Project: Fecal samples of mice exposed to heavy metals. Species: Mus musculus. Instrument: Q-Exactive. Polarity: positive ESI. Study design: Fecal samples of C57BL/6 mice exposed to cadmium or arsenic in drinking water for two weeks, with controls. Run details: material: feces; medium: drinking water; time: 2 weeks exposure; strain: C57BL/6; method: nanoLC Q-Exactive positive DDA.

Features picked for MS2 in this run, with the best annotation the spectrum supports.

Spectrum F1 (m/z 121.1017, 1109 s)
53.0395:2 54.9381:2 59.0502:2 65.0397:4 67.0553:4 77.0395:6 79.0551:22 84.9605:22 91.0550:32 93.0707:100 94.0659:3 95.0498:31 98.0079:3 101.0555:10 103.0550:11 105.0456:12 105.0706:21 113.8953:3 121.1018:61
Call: The ion is C9H13+.
Peak formulas, by exact mass: 121.1018: C9H13+ (precursor) | 105.0706: C8H9+ loss of CH4 | 93.0707: C7H9+ loss of C2H4 | 91.0550: C7H7+ loss of C2H6 | 79.0551: C6H7+ loss of C3H6 | 77.0395: C6H5+ loss of C3H8
Candidates for C9H14O [M+H-H2O]+, with the chance of each: 2-methylocta-3,5,7-trien-2-ol, C=CC=CC=CC(C)(C)O (0.06) | nona-3,5,7-trien-2-ol, CC=CC=CC=CC(C)O (0.06) | 2,6-dimethylhept-5-en-3-yn-2-ol, CC(C)=CC#CC(C)(C)O (0.04) | other (0.84)

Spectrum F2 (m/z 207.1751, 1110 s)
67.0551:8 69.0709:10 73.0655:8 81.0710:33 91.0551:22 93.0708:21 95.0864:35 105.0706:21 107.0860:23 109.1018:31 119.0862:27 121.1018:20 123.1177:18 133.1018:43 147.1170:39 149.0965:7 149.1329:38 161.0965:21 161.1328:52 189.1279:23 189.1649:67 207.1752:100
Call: The ion is C14H23O+.
Peak formulas, by exact mass: 207.1752: C14H23O+ (precursor) | 189.1649: C14H21+ loss of H2O | 161.1328: C12H17+ loss of C2H6O | 149.1329: C11H17+ loss of C3H6O | 149.0965: C10H13O+ loss of C4H10 | 147.1170: C11H15+ loss of C3H8O | 133.1018: C10H13+ loss of C4H10O | 123.1177: C9H15+ loss of C5H8O | 121.1018: C9H13+ loss of C5H10O | 119.0862: C9H11+ loss of C5H12O | 109.1018: C8H13+ loss of C6H10O | 107.0860: C8H11+ | 105.0706: C8H9+ | 95.0864: C7H11+ | 93.0708: C7H9+ | 91.0551: C7H7+ | 81.0710: C6H9+ | 73.0655: C4H9O+ | 69.0709: C5H9+ | 67.0551: C5H7+

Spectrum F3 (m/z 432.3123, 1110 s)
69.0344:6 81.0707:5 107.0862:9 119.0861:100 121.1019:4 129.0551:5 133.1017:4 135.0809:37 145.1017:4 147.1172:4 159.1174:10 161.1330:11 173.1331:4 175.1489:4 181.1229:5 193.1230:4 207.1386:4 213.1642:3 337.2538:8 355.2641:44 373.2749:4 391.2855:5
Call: The ion is C26H42NO4+.
Peak formulas, by exact mass: 391.2855: C24H39O4+ loss of C2H3N | 373.2749: C24H37O3+ loss of C2H5NO | 355.2641: C24H35O2+ loss of C2H7NO2 | 337.2538: C24H33O+ loss of C2H9NO3 | 207.1386: C13H19O2+ | 193.1230: C12H17O2+ | 181.1229: C11H17O2+ | 173.1331: C13H17+ | 161.1330: C12H17+ | 159.1174: C12H15+ | 147.1172: C11H15+ | 135.0809: C9H11O+ | 133.1017: C10H13+ | 129.0551: C6H9O3+ | 119.0861: C9H11+ | 107.0862: C8H11+ | 81.0707: C6H9+ | 69.0344: C4H5O+

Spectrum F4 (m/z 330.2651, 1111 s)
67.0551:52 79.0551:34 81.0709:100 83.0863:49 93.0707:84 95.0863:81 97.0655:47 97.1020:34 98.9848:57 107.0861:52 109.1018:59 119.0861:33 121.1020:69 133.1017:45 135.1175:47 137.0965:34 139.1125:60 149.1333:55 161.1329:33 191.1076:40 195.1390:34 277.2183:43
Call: C18H36NO4+; most likely C18H32O4 as [M+NH4]+. No structure assigned.
Peak formulas, by exact mass: 277.2183: C18H29O2+ loss of 2 H2O + NH3 | 161.1329: C12H17+ | 149.1333: C11H17+ | 139.1125: C9H15O+ | 137.0965: C9H13O+ | 135.1175: C10H15+ | 133.1017: C10H13+ | 121.1020: C9H13+ | 119.0861: C9H11+ | 109.1018: C8H13+ | 107.0861: C8H11+ | 97.1020: C7H13+ | 97.0655: C6H9O+ | 95.0863: C7H11+ | 93.0707: C7H9+ | 83.0863: C6H11+ | 81.0709: C6H9+ | 79.0551: C6H7+ | 67.0551: C5H7+

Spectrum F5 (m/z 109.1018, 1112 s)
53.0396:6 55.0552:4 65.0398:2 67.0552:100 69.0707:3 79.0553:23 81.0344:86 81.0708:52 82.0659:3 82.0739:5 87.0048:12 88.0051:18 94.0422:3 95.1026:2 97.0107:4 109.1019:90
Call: The ion is C8H13+.
Peak formulas, by exact mass: 109.1019: C8H13+ (precursor) | 81.0708: C6H9+ loss of C2H4 | 79.0553: C6H7+ loss of C2H6 | 67.0552: C5H7+ loss of C3H6 | 55.0552: C4H7+ loss of C4H6 | 53.0396: C4H5+ loss of C4H8

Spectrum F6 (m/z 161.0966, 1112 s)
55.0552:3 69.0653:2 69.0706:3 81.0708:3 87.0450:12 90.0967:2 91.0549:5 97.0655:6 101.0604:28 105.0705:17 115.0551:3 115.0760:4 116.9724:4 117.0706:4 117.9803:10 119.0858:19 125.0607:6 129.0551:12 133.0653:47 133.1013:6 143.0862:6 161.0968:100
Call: The ion is C11H13O+.
Peak formulas, by exact mass: 161.0968: C11H13O+ (precursor) | 143.0862: C11H11+ loss of H2O | 133.1013: C10H13+ loss of CO | 133.0653: C9H9O+ loss of C2H4 | 119.0858: C9H11+ loss of C2H2O | 117.0706: C9H9+ loss of C2H4O | 115.0551: C9H7+ loss of C2H6O | 105.0705: C8H9+ loss of C3H4O | 97.0655: C6H9O+ loss of C5H4 | 91.0549: C7H7+ loss of C4H6O | 81.0708: C6H9+ loss of C5H4O | 69.0706: C5H9+ loss of C6H4O | 55.0552: C4H7+
Candidates for C11H14O2 [M+H-H2O]+, with the chance of each: 3-(4-ethylphenyl)propanoic Acid, CCc1ccc(CCC(=O)O)cc1 (0.12) | Ethyl 3-phenylpropionate, CCOC(=O)CCc1ccccc1 (0.04) | other (0.84)

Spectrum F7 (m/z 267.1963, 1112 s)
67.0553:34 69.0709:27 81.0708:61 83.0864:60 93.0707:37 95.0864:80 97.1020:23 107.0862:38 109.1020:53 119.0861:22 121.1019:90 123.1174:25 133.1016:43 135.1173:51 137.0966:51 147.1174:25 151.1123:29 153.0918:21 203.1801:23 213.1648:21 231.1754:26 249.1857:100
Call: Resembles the [M+H-2H2O]+ spectrum of FA 18:2;O3 (m/z 293.2111); the precursor differs by -C2H2. Ion formula C16H27O3+. The link is tentative.
Peak formulas, by exact mass: 249.1857: C16H25O2+ loss of H2O | 231.1754: C16H23O+ loss of 2 H2O | 213.1648: C16H21+ loss of 3 H2O | 203.1801: C15H23+ loss of CH2O2 + H2O | 151.1123: C10H15O+ | 147.1174: C11H15+ | 137.0966: C9H13O+ | 135.1173: C10H15+ | 133.1016: C10H13+ | 123.1174: C9H15+ | 121.1019: C9H13+ | 119.0861: C9H11+ | 109.1020: C8H13+ | 107.0862: C8H11+ | 97.1020: C7H13+ | 95.0864: C7H11+ | 93.0707: C7H9+ | 83.0864: C6H11+ | 81.0708: C6H9+ | 69.0709: C5H9+ | 67.0553: C5H7+

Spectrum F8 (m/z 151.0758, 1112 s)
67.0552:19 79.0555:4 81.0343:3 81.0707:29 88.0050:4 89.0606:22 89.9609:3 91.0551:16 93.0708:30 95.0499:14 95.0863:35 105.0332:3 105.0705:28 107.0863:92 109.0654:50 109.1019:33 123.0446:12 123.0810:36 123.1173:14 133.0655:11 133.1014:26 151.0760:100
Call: The ion is C9H11O2+.
Peak formulas, by exact mass: 151.0760: C9H11O2+ (precursor) | 133.0655: C9H9O+ loss of H2O | 123.0810: C8H11O+ loss of CO | 123.0446: C7H7O2+ loss of C2H4 | 109.0654: C7H9O+ loss of C2H2O | 107.0863: C8H11+ loss of CO2 | 105.0705: C8H9+ loss of CH2O2 | 95.0863: C7H11+ loss of C2O2 | 95.0499: C6H7O+ loss of C3H4O | 93.0708: C7H9+ loss of C2H2O2 | 91.0551: C7H7+ loss of C2H4O2 | 81.0707: C6H9+ loss of C3H2O2 | 67.0552: C5H7+ loss of C4H4O2

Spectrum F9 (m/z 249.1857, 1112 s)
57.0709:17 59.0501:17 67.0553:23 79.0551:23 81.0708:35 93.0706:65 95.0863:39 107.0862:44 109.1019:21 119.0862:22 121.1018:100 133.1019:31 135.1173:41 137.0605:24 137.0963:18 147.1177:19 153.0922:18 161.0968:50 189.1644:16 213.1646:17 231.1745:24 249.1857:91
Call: The ion is C16H25O2+. Co-elutes with F7, which gives this ion as a fragment: possibly formed in the source.
Peak formulas, by exact mass: 249.1857: C16H25O2+ (precursor) | 213.1646: C16H21+ loss of 2 H2O | 189.1644: C14H21+ loss of C2H4O2 | 161.0968: C11H13O+ loss of C5H12O | 153.0922: C9H13O2+ loss of C7H12 | 147.1177: C11H15+ | 137.0963: C9H13O+ | 137.0605: C8H9O2+ | 135.1173: C10H15+ | 133.1019: C10H13+ | 121.1018: C9H13+ | 119.0862: C9H11+ | 109.1019: C8H13+ | 107.0862: C8H11+ | 95.0863: C7H11+ | 93.0706: C7H9+ | 81.0708: C6H9+ | 79.0551: C6H7+ | 67.0553: C5H7+ | 59.0501: C3H7O+ | 57.0709: C4H9+

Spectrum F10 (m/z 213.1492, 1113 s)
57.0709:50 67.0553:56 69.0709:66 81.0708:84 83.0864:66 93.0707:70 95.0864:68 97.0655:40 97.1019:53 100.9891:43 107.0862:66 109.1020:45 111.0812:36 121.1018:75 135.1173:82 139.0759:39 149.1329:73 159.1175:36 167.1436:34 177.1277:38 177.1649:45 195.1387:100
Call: The ion is C12H21O3+.
Peak formulas, by exact mass: 195.1387: C12H19O2+ loss of H2O | 177.1277: C12H17O+ loss of 2 H2O | 167.1436: C11H19O+ loss of CH2O2 | 159.1175: C12H15+ loss of 3 H2O | 149.1329: C11H17+ loss of CH2O2 + H2O | 139.0759: C8H11O2+ loss of C4H10O | 135.1173: C10H15+ loss of C2H6O3 | 121.1018: C9H13+ loss of C3H8O3 | 111.0812: C7H11O+ | 109.1020: C8H13+ | 107.0862: C8H11+ | 97.1019: C7H13+ | 97.0655: C6H9O+ | 95.0864: C7H11+ | 93.0707: C7H9+ | 83.0864: C6H11+ | 81.0708: C6H9+ | 69.0709: C5H9+ | 67.0553: C5H7+ | 57.0709: C4H9+

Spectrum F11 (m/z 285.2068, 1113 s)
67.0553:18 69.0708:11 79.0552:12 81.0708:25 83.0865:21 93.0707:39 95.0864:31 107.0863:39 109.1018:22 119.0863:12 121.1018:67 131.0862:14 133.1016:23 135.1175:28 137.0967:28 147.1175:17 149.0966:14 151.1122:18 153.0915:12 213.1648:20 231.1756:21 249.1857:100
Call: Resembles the [M+H-H2O]+ spectrum of FA 18:2;O3 (m/z 311.2217); the precursor differs by -C2H2. That gives C16H29O4+. The link is tentative.
Peak formulas, by exact mass: 249.1857: C16H25O2+ loss of 2 H2O | 231.1756: C16H23O+ loss of 3 H2O | 213.1648: C16H21+ loss of H8O4 | 151.1122: C10H15O+ | 149.0966: C10H13O+ | 147.1175: C11H15+ | 137.0967: C9H13O+ | 135.1175: C10H15+ | 133.1016: C10H13+ | 131.0862: C10H11+ | 121.1018: C9H13+ | 119.0863: C9H11+ | 109.1018: C8H13+ | 107.0863: C8H11+ | 95.0864: C7H11+ | 93.0707: C7H9+ | 83.0865: C6H11+ | 81.0708: C6H9+ | 79.0552: C6H7+ | 69.0708: C5H9+ | 67.0553: C5H7+

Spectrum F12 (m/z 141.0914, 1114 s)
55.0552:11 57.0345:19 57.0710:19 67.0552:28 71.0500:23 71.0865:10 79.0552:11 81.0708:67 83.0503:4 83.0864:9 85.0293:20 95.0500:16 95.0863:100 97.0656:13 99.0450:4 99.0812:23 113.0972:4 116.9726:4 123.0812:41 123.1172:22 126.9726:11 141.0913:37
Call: C8H13O2+; most likely C8H12O2 as [M+H]+. No structure assigned.
Peak formulas, by exact mass: 141.0913: C8H13O2+ (precursor) | 123.0812: C8H11O+ loss of H2O | 99.0812: C6H11O+ loss of C2H2O | 99.0450: C5H7O2+ loss of C3H6 | 97.0656: C6H9O+ loss of C2H4O | 95.0863: C7H11+ loss of CH2O2 | 95.0500: C6H7O+ loss of C2H6O | 85.0293: C4H5O2+ loss of C4H8 | 83.0864: C6H11+ loss of C2H2O2 | 81.0708: C6H9+ loss of C2H4O2 | 79.0552: C6H7+ loss of C2H6O2 | 71.0865: C5H11+ loss of C3H2O2 | 71.0500: C4H7O+ loss of C4H6O | 67.0552: C5H7+ loss of C3H6O2 | 57.0710: C4H9+ loss of C4H4O2 | 57.0345: C3H5O+ loss of C5H8O | 55.0552: C4H7+ loss of C4H6O2

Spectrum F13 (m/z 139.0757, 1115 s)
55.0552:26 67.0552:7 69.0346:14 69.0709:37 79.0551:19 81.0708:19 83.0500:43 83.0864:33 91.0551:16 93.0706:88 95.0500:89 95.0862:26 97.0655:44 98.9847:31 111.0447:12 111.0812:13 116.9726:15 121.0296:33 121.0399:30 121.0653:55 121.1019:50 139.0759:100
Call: The ion is C8H11O2+. Co-elutes with F10, which gives this ion as a fragment: possibly formed in the source.
Peak formulas, by exact mass: 139.0759: C8H11O2+ (precursor) | 121.0653: C8H9O+ loss of H2O | 111.0812: C7H11O+ loss of CO | 111.0447: C6H7O2+ loss of C2H4 | 97.0655: C6H9O+ loss of C2H2O | 95.0862: C7H11+ loss of CO2 | 95.0500: C6H7O+ loss of C2H4O | 93.0706: C7H9+ loss of CH2O2 | 91.0551: C7H7+ loss of CH4O2 | 83.0864: C6H11+ loss of C2O2 | 83.0500: C5H7O+ loss of C3H4O | 81.0708: C6H9+ loss of C2H2O2 | 79.0551: C6H7+ loss of C2H4O2 | 69.0709: C5H9+ loss of C3H2O2 | 69.0346: C4H5O+ loss of C4H6O | 67.0552: C5H7+ loss of C3H4O2 | 55.0552: C4H7+ loss of C4H4O2

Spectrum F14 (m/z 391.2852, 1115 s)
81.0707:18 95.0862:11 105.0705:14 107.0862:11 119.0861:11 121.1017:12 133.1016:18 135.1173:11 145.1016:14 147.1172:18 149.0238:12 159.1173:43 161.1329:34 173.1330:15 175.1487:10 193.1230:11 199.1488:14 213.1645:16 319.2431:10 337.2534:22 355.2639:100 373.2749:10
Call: The ion is C24H39O4+.
Peak formulas, by exact mass: 373.2749: C24H37O3+ loss of H2O | 355.2639: C24H35O2+ loss of 2 H2O | 337.2534: C24H33O+ loss of 3 H2O | 319.2431: C24H31+ loss of H8O4 | 213.1645: C16H21+ | 199.1488: C15H19+ | 193.1230: C12H17O2+ | 175.1487: C13H19+ | 173.1330: C13H17+ | 161.1329: C12H17+ | 159.1173: C12H15+ | 149.0238: C8H5O3+ | 147.1172: C11H15+ | 145.1016: C11H13+ | 135.1173: C10H15+ | 133.1016: C10H13+ | 121.1017: C9H13+ | 119.0861: C9H11+ | 107.0862: C8H11+ | 105.0705: C8H9+ | 95.0862: C7H11+ | 81.0707: C6H9+

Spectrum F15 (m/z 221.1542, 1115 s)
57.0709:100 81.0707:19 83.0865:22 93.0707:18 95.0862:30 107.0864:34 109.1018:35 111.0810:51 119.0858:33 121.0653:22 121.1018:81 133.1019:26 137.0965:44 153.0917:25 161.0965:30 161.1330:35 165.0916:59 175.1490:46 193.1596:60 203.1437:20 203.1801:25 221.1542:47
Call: The ion is C14H21O2+.
Peak formulas, by exact mass: 221.1542: C14H21O2+ (precursor) | 203.1437: C14H19O+ loss of H2O | 193.1596: C13H21O+ loss of CO | 175.1490: C13H19+ loss of CH2O2 | 165.0916: C10H13O2+ loss of C4H8 | 161.1330: C12H17+ loss of C2H4O2 | 161.0965: C11H13O+ loss of C3H8O | 153.0917: C9H13O2+ loss of C5H8 | 137.0965: C9H13O+ loss of C5H8O | 133.1019: C10H13+ loss of C4H8O2 | 121.1018: C9H13+ | 121.0653: C8H9O+ | 119.0858: C9H11+ | 111.0810: C7H11O+ | 109.1018: C8H13+ | 107.0864: C8H11+ | 95.0862: C7H11+ | 93.0707: C7H9+ | 83.0865: C6H11+ | 81.0707: C6H9+ | 57.0709: C4H9+

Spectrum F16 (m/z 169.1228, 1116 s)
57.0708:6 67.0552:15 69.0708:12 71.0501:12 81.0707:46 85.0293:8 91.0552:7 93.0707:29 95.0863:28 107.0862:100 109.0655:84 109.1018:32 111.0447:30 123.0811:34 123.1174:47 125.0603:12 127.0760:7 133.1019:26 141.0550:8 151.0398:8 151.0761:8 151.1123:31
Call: The ion is C10H17O2+.
Peak formulas, by exact mass: 151.1123: C10H15O+ loss of H2O | 133.1019: C10H13+ loss of 2 H2O | 127.0760: C7H11O2+ loss of C3H6 | 125.0603: C7H9O2+ loss of C3H8 | 123.1174: C9H15+ loss of CH2O2 | 123.0811: C8H11O+ loss of C2H6O | 111.0447: C6H7O2+ loss of C4H10 | 109.1018: C8H13+ loss of C2H4O2 | 109.0655: C7H9O+ loss of C3H8O | 107.0862: C8H11+ loss of C2H6O2 | 95.0863: C7H11+ loss of C3H6O2 | 93.0707: C7H9+ loss of C3H8O2 | 91.0552: C7H7+ loss of C3H10O2 | 85.0293: C4H5O2+ loss of C6H12 | 81.0707: C6H9+ loss of C4H8O2 | 71.0501: C4H7O+ loss of C6H10O | 69.0708: C5H9+ | 67.0552: C5H7+ | 57.0708: C4H9+

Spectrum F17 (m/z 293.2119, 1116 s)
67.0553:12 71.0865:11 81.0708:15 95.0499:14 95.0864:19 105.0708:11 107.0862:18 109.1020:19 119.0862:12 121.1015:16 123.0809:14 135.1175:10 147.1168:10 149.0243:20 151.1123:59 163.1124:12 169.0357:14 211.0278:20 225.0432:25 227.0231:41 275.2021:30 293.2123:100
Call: The ion is C18H29O3+.
Peak formulas, by exact mass: 293.2123: C18H29O3+ (precursor) | 275.2021: C18H27O2+ loss of H2O | 163.1124: C11H15O+ | 151.1123: C10H15O+ | 147.1168: C11H15+ | 135.1175: C10H15+ | 123.0809: C8H11O+ | 121.1015: C9H13+ | 119.0862: C9H11+ | 109.1020: C8H13+ | 107.0862: C8H11+ | 105.0708: C8H9+ | 95.0864: C7H11+ | 95.0499: C6H7O+ | 81.0708: C6H9+ | 71.0865: C5H11+ | 67.0553: C5H7+

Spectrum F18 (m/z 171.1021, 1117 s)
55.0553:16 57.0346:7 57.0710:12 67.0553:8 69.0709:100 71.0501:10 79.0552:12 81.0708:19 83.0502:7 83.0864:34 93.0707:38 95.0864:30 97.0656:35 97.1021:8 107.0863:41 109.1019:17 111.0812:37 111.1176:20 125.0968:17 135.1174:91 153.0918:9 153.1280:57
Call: C9H15O3+; most likely C9H14O3 as [M+H]+. No structure assigned.
Peak formulas, by exact mass: 153.0918: C9H13O2+ loss of H2O | 125.0968: C8H13O+ loss of CH2O2 | 111.0812: C7H11O+ loss of C2H4O2 | 109.1019: C8H13+ loss of CH2O3 | 107.0863: C8H11+ loss of CH2O2 + H2O | 97.1021: C7H13+ loss of C2H2O3 | 97.0656: C6H9O+ loss of C3H6O2 | 95.0864: C7H11+ loss of C2H4O3 | 93.0707: C7H9+ loss of C2H6O3 | 83.0864: C6H11+ loss of C3H4O3 | 83.0502: C5H7O+ loss of C4H8O2 | 81.0708: C6H9+ loss of C3H6O3 | 79.0552: C6H7+ loss of C3H8O3 | 71.0501: C4H7O+ | 69.0709: C5H9+ | 67.0553: C5H7+ | 57.0710: C4H9+ | 57.0346: C3H5O+ | 55.0553: C4H7+
Candidates for C9H14O3 [M+H]+, with the chance of each: 4-hydroxybut-2-enyl 2-methylbut-2-enoate, CC=C(C)C(=O)OCC=CCO (0.18) | [(Z)-hex-2-enyl] 2-oxopropanoate, CCCC=CCOC(=O)C(C)=O (0.04) | other (0.78)

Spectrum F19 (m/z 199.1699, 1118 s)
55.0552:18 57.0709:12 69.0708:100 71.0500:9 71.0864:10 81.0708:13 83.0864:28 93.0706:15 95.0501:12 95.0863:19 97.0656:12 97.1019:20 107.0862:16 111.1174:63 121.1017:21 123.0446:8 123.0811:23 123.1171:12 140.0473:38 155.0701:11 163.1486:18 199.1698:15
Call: C12H23O2+; most likely C12H22O2 as [M+H]+. No structure assigned.
Peak formulas, by exact mass: 199.1698: C12H23O2+ (precursor) | 163.1486: C12H19+ loss of 2 H2O | 123.1171: C9H15+ loss of C3H8O2 | 121.1017: C9H13+ loss of C3H10O2 | 111.1174: C8H15+ loss of C4H8O2 | 107.0862: C8H11+ loss of C4H12O2 | 97.1019: C7H13+ | 97.0656: C6H9O+ | 95.0863: C7H11+ | 95.0501: C6H7O+ | 93.0706: C7H9+ | 83.0864: C6H11+ | 81.0708: C6H9+ | 71.0864: C5H11+ | 71.0500: C4H7O+ | 69.0708: C5H9+ | 57.0709: C4H9+ | 55.0552: C4H7+
Candidates for C12H22O2 [M+H]+, with the chance of each: oct-7-enyl butanoate, C=CCCCCCCOC(=O)CCC (0.05) | oct-7-enyl 2-methylpropanoate, C=CCCCCCCOC(=O)C(C)C (0.05) | other (0.90)

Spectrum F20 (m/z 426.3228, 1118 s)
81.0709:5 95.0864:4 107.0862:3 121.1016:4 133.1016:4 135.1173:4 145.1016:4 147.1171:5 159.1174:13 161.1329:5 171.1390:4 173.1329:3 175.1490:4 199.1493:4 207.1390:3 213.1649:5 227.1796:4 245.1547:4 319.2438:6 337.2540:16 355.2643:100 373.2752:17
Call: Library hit: cholic acid; C24H40O5; [M+NH4]+; CC(CCC(=O)O)C1CCC2C3C(O)CC4CC(O)CCC4(C)C3CC(O)C12C.
Peak formulas, by exact mass: 373.2752: C24H37O3+ loss of 2 H2O + NH3 | 355.2643: C24H35O2+ loss of H9NO3 | 337.2540: C24H33O+ loss of H11NO4 | 213.1649: C16H21+ | 207.1390: C13H19O2+ | 199.1493: C15H19+ | 175.1490: C13H19+ | 173.1329: C13H17+ | 161.1329: C12H17+ | 159.1174: C12H15+ | 147.1171: C11H15+ | 145.1016: C11H13+ | 135.1173: C10H15+ | 133.1016: C10H13+ | 121.1016: C9H13+ | 107.0862: C8H11+ | 95.0864: C7H11+ | 81.0709: C6H9+

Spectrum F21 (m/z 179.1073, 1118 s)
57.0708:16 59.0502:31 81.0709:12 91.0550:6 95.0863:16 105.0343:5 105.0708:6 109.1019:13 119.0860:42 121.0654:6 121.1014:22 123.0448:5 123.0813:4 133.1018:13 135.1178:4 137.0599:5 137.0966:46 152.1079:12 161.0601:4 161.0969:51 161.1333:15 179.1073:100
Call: The ion is C11H15O2+. Possibly formed in the source.
Peak formulas, by exact mass: 179.1073: C11H15O2+ (precursor) | 161.0969: C11H13O+ loss of H2O | 137.0966: C9H13O+ loss of C2H2O | 137.0599: C8H9O2+ loss of C3H6 | 135.1178: C10H15+ loss of CO2 | 133.1018: C10H13+ loss of CH2O2 | 123.0813: C8H11O+ loss of C3H4O | 123.0448: C7H7O2+ loss of C4H8 | 121.1014: C9H13+ loss of C2H2O2 | 121.0654: C8H9O+ loss of C3H6O | 119.0860: C9H11+ loss of C2H4O2 | 109.1019: C8H13+ loss of C3H2O2 | 105.0708: C8H9+ loss of C3H6O2 | 105.0343: C7H5O+ loss of C4H10O | 95.0863: C7H11+ loss of C4H4O2 | 91.0550: C7H7+ loss of C4H8O2 | 81.0709: C6H9+ loss of C5H6O2 | 59.0502: C3H7O+ | 57.0708: C4H9+

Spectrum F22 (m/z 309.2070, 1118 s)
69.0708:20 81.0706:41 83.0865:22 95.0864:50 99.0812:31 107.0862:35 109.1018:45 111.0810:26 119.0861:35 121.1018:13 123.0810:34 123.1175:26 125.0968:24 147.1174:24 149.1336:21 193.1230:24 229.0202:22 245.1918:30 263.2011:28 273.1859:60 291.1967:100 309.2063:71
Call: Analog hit: FA 18:2;O3 | [M+H-2H2O]+ | delta +15.9949 | +O. Ion formula C18H29O4+. The formula is firmer than the structure.
Peak formulas, by exact mass: 309.2063: C18H29O4+ (precursor) | 291.1967: C18H27O3+ loss of H2O | 273.1859: C18H25O2+ loss of 2 H2O | 263.2011: C17H27O2+ loss of CH2O2 | 245.1918: C17H25O+ loss of CH2O2 + H2O | 149.1336: C11H17+ | 147.1174: C11H15+ | 125.0968: C8H13O+ | 123.1175: C9H15+ | 123.0810: C8H11O+ | 121.1018: C9H13+ | 119.0861: C9H11+ | 111.0810: C7H11O+ | 109.1018: C8H13+ | 107.0862: C8H11+ | 99.0812: C6H11O+ | 95.0864: C7H11+ | 83.0865: C6H11+ | 81.0706: C6H9+ | 69.0708: C5H9+

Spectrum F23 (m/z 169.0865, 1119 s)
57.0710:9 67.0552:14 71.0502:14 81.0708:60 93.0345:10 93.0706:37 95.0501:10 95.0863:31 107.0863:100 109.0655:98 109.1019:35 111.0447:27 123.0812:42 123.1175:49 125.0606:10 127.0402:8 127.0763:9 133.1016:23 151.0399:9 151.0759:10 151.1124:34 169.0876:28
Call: C9H13O3+; most likely C9H12O3 as [M+H]+. No structure assigned.
Peak formulas, by exact mass: 169.0876: C9H13O3+ (precursor) | 151.0759: C9H11O2+ loss of H2O | 127.0763: C7H11O2+ loss of C2H2O | 127.0402: C6H7O3+ loss of C3H6 | 125.0606: C7H9O2+ loss of C2H4O | 123.0812: C8H11O+ loss of CH2O2 | 111.0447: C6H7O2+ loss of C3H6O | 109.0655: C7H9O+ loss of C2H4O2 | 107.0863: C8H11+ loss of CH2O3 | 95.0863: C7H11+ loss of C2H2O3 | 95.0501: C6H7O+ loss of C3H6O2 | 93.0706: C7H9+ loss of C2H4O3 | 93.0345: C6H5O+ loss of C3H8O2 | 81.0708: C6H9+ loss of C3H4O3 | 71.0502: C4H7O+ loss of C5H6O2 | 67.0552: C5H7+ | 57.0710: C4H9+

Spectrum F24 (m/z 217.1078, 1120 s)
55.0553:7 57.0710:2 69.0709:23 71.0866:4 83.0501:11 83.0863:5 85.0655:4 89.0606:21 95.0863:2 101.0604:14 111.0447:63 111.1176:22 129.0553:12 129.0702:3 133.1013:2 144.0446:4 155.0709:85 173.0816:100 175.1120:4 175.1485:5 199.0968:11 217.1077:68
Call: The ion is C10H17O5+.
Peak formulas, by exact mass: 217.1077: C10H17O5+ (precursor) | 199.0968: C10H15O4+ loss of H2O | 173.0816: C8H13O4+ loss of C2H4O | 155.0709: C8H11O3+ loss of C2H6O2 | 129.0553: C6H9O3+ loss of C4H8O2 | 111.1176: C8H15+ | 111.0447: C6H7O2+ | 101.0604: C5H9O2+ | 89.0606: C4H9O2+ | 85.0655: C5H9O+ | 83.0863: C6H11+ | 83.0501: C5H7O+ | 69.0709: C5H9+ | 55.0553: C4H7+

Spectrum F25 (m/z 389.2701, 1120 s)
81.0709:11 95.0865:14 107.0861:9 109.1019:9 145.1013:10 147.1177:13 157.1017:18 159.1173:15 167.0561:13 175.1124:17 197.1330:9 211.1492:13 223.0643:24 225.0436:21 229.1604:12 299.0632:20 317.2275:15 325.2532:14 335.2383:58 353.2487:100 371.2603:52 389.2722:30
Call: The ion is C24H37O4+.
Peak formulas, by exact mass: 389.2722: C24H37O4+ (precursor) | 371.2603: C24H35O3+ loss of H2O | 353.2487: C24H33O2+ loss of 2 H2O | 335.2383: C24H31O+ loss of 3 H2O | 325.2532: C23H33O+ loss of CH2O2 + H2O | 317.2275: C24H29+ loss of H8O4 | 229.1604: C16H21O+ | 211.1492: C16H19+ | 197.1330: C15H17+ | 175.1124: C12H15O+ | 159.1173: C12H15+ | 157.1017: C12H13+ | 147.1177: C11H15+ | 145.1013: C11H13+ | 109.1019: C8H13+ | 107.0861: C8H11+ | 95.0865: C7H11+ | 81.0709: C6H9+
Candidates, with the chance of each: CC(CCC(=O)O)C1CCC2C3C(=O)C(O)C4CC(O)CCC4(C)C3CCC12C as [M+H-H2O]+ (0.30) | 9(11),(5beta)-Cholenic acid-3alpha-ol-12-one, CC(CCC(=O)O)C1CCC2C3CCC4CC(O)CCC4(C)C3=CC(=O)C12C as [M+H]+ (0.07) | 3beta-Hydroxy-11-oxo-5beta-chol-8-en-24-oic Acid, CC(CCC(=O)O)C1CCC2C3=C(C(=O)CC21C)C1(C)CCC(O)CC1CC3 as [M+H]+ (0.05) | 3,6-Diketocholanic acid, CC(CCC(=O)O)C1CCC2C3CC(=O)C4CC(=O)CCC4(C)C3CCC12C as [M+H]+ (0.04) | other (0.54)
